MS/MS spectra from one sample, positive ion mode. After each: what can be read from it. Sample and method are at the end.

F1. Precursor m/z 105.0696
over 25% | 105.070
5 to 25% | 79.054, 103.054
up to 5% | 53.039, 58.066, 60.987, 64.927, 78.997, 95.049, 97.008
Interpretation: Ion formula C8H9+; adduct and structure open. Confidence 1.00. RT = 304 s.
Assigned peaks: 105.070 C8H9+ (precursor); 79.054 C6H7+; 53.039 C4H5+

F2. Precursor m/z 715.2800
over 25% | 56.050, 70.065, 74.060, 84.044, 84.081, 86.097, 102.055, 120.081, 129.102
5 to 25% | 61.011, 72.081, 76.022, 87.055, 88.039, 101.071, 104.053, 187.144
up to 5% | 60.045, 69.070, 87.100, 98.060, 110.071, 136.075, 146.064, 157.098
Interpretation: Formula only (level 4): ion C25H51N2O19S+; adduct uncertain. RT = 248 s.
Assigned peaks: 187.144 C9H19N2O2+; 157.098 C7H13N2O2+; 146.064 C6H12NOS+; 129.102 C6H13N2O+; 120.081 C8H10N+; 104.053 C4H10NS+; 102.055 C4H8NO2+; 101.071 C4H9N2O+; 88.039 C3H6NO2+; 87.055 C3H7N2O+; 86.097 C5H12N+; 84.081 C5H10N+; 84.044 C4H6NO+; 76.022 C2H6NS+; 74.060 C3H8NO+; 72.081 C4H10N+; 70.065 C4H8N+; 61.011 C2H5S+; 56.050 C3H6N+

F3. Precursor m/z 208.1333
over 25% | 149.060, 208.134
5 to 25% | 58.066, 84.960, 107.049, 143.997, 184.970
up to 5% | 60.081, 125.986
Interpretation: Ion formula C12H18NO2+; adduct and structure open. Confidence 1.00. RT = 16 s.
Assigned peaks: 208.134 C12H18NO2+ (precursor); 149.060 C9H9O2+; 107.049 C7H7O+; 60.081 C3H10N+; 58.066 C3H8N+

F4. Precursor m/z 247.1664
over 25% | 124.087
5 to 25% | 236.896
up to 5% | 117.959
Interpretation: Ion formula C12H19N6+; adduct and structure open. Confidence 0.96. RT = 456 s.
Assigned peaks: 124.087 C6H10N3+

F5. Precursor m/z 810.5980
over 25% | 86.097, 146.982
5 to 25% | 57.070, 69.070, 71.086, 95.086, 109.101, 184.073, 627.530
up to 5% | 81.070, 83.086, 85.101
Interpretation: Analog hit: PC 34:0 | [M+Na]+ | delta +26.0157 | +C2H2. So [M+Na]+ of C44H86NO8P. Most simply C2H2 more (two carbons and a double bond), position undetermined. Treat the relationship as a lead only. RT = 553 s.
Assigned peaks: 146.982 C2H5NaO4P+; 109.101 C8H13+; 95.086 C7H11+; 86.097 C5H12N+; 85.101 C6H13+; 83.086 C6H11+; 81.070 C6H9+; 71.086 C5H11+

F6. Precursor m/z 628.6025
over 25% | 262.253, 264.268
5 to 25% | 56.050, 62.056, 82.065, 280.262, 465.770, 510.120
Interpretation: ceramide; Cer 42:3;O2; C42H79NO3; [M+H-H2O]+. RT = 565 s.
Assigned peaks: 280.262 C18H34NO+; 264.268 C18H34N+; 262.253 C18H32N+; 82.065 C5H8N+; 56.050 C3H6N+

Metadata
Instrument: Q Exactive
Run type: blank
Project: ABX 3D Mouse Plates 22-28
